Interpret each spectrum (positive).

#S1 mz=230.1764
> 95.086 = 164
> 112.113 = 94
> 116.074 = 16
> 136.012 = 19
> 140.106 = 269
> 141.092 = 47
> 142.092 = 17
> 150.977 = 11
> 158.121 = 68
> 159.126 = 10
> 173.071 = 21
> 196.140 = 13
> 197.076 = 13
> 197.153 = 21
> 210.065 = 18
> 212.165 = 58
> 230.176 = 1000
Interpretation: The ion is C12H24NO3+. Retention 2.0 min.
Peak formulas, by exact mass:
230.176: C12H24NO3+ precursor
212.165: C12H22NO2+ (H2O lost)
141.092: C8H13O2+ (C4H11NO lost)
140.106: C8H14NO+ (C4H10O2 lost)
112.113: C7H14N+
95.086: C7H11+

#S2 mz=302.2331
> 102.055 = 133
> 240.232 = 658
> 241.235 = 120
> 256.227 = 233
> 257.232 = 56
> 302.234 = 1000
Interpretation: Likely formula C16H31NO4 ([M+H]+, ion C16H32NO4+). Retention 4.7 min.
Possible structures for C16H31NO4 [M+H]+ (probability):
2-[carboxymethyl(dodecyl)amino]acetic acid, CCCCCCCCCCCCN(CC(=O)O)CC(=O)O, p=15%
2-(undecylamino)pentanedioic acid, CCCCCCCCCCCNC(CCC(=O)O)C(=O)O, p=5%
none of these, p=80%
Peak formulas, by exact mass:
302.234: C16H32NO4+ precursor
256.227: C15H30NO2+ (CH2O2 lost)
240.232: C15H30NO+ (CH2O3 lost)
102.055: C4H8NO2+

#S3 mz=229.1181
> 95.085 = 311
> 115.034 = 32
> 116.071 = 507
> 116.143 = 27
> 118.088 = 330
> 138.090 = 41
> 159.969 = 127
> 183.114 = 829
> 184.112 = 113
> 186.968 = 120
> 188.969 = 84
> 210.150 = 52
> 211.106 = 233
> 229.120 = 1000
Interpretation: The ion is C10H17N2O4+. Retention 1.5 min.
Peak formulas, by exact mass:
229.120: C10H17N2O4+ precursor
211.106: C10H15N2O3+ (H2O lost)
183.114: C9H15N2O2+ (CH2O2 lost)
138.090: C8H12NO+ (C2H5NO3 lost)
118.088: C5H12NO2+
116.071: C5H10NO2+
95.085: C7H11+

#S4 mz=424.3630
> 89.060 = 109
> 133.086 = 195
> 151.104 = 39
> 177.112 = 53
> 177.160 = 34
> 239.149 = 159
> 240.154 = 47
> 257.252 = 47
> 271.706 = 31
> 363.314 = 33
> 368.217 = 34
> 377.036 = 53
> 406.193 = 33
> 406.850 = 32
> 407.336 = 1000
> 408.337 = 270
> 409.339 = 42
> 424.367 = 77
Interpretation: The ion is C22H50NO6+. This ion alone may not settle the call. Retention 6.7 min.
Peak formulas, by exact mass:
424.367: C22H50NO6+ precursor
407.336: C22H47O6+ (NH3 lost)
239.149: C10H23O6+

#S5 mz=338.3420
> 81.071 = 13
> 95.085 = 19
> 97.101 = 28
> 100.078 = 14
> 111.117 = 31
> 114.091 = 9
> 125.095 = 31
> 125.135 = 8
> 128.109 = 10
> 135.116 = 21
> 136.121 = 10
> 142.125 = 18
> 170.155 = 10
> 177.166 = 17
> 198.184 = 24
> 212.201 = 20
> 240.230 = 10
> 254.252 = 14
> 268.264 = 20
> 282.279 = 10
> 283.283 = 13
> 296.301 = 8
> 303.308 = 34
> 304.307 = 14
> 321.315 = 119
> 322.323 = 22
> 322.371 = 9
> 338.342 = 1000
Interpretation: Likely formula C22H43NO ([M+H]+, ion C22H44NO+). Retention 8.4 min.
Peak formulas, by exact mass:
338.342: C22H44NO+ precursor
321.315: C22H41O+ (NH3 lost)
303.308: C22H39+ (H2O + NH3 lost)
282.279: C18H36NO+ (C4H8 lost)
268.264: C17H34NO+ (C5H10 lost)
240.230: C15H30NO+ (C7H14 lost)
212.201: C13H26NO+
198.184: C12H24NO+
177.166: C13H21+
170.155: C10H20NO+
135.116: C10H15+
125.095: C8H13O+
114.091: C6H12NO+
111.117: C8H15+
97.101: C7H13+
95.085: C7H11+
81.071: C6H9+

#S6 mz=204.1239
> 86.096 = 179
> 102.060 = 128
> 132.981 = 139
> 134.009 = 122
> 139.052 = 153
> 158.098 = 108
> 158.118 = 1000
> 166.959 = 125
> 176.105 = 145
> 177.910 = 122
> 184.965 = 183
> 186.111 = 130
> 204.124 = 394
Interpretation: The ion is C9H18NO4+. Retention 2.6 min.
Peak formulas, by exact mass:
204.124: C9H18NO4+ precursor
186.111: C9H16NO3+ (H2O lost)
158.118: C8H16NO2+ (CH2O2 lost)
86.096: C5H12N+

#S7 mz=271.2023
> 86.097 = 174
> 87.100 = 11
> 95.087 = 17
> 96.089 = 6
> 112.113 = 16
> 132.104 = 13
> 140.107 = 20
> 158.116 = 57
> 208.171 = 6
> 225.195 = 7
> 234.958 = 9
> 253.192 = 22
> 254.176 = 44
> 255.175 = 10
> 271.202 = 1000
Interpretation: The ion is C14H27N2O3+. Retention 2.4 min.
Peak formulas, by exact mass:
271.202: C14H27N2O3+ precursor
254.176: C14H24NO3+ (NH3 lost)
253.192: C14H25N2O2+ (H2O lost)
158.116: C8H16NO2+
140.107: C8H14NO+
132.104: C6H14NO2+
112.113: C7H14N+
95.087: C7H11+
86.097: C5H12N+

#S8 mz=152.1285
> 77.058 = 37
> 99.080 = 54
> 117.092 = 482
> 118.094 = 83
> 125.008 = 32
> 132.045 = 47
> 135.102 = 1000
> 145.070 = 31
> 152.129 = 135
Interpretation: Likely formula C6H14O3 ([M+NH4]+, ion C6H18NO3+). Retention 0.9 min.
Possible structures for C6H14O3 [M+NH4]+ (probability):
1,1'-oxydi-2-propanol, CC(O)COCC(C)O, p=14%
2-(2-Ethoxyethoxy)ethanol, CCOCCOCCO, p=11%
none of these, p=75%
Peak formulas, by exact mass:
152.129: C6H18NO3+ precursor
135.102: C6H15O3+ (NH3 lost)
117.092: C6H13O2+ (H2O + NH3 lost)
99.080: C6H11O+ (2 H2O + NH3 lost)

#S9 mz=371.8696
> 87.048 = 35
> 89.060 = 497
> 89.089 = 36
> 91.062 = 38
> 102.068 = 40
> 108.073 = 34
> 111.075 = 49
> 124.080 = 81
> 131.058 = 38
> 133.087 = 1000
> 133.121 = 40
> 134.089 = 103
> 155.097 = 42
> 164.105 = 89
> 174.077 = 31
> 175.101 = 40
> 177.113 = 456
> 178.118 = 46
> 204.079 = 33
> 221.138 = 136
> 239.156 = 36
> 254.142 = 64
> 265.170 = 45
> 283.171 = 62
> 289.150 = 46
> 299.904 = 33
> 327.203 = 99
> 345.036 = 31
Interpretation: No annotation. Retention 3.5 min.

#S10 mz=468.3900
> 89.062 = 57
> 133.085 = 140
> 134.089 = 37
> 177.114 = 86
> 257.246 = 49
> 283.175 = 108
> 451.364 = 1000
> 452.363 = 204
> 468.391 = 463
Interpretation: The ion is C24H54NO7+. Retention 6.7 min.
Peak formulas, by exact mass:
468.391: C24H54NO7+ precursor
452.363: C23H50NO7+ (CH4 lost)
451.364: C24H51O7+ (NH3 lost)
283.175: C12H27O7+
257.246: C16H33O2+

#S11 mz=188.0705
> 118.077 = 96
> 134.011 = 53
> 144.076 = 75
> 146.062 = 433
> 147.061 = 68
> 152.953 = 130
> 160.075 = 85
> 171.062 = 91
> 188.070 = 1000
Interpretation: The ion is C11H10NO2+. Retention 1.0 min.
Peak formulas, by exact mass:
188.070: C11H10NO2+ precursor
160.075: C10H10NO+ (CO lost)
146.062: C9H8NO+ (C2H2O lost)

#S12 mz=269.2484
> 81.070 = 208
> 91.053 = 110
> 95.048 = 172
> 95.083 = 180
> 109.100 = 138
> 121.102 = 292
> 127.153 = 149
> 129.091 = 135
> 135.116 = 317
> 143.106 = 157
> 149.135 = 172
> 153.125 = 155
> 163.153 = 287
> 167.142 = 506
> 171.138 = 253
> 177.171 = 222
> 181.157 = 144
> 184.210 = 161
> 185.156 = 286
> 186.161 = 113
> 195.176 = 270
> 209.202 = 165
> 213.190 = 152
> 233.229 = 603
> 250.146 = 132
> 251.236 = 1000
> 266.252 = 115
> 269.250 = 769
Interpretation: The ion is C17H33O2+. Retention 7.4 min.
Peak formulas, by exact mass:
269.250: C17H33O2+ precursor
251.236: C17H31O+ (H2O lost)
233.229: C17H29+ (2 H2O lost)
195.176: C13H23O+ (C4H10O lost)
185.156: C11H21O2+ (C6H12 lost)
181.157: C12H21O+ (C5H12O lost)
171.138: C10H19O2+ (C7H14 lost)
167.142: C11H19O+
143.106: C8H15O2+
135.116: C10H15+
129.091: C7H13O2+
121.102: C9H13+
109.100: C8H13+
95.048: C6H7O+
91.053: C7H7+
81.070: C6H9+

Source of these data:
Species: Homo sapiens
Acquired on: maXis
Study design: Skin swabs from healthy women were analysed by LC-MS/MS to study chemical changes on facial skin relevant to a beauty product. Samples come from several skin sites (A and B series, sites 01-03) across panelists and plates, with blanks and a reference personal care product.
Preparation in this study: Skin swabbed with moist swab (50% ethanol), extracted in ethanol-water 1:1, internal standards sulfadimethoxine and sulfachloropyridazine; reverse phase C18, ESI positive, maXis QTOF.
Sample metadata: clinical group: healthy; extract: ethanol-water 1:1; material: facial skin swab; method: C18 reverse phase, ESI positive, maXis
Title: Shiseido skin samples
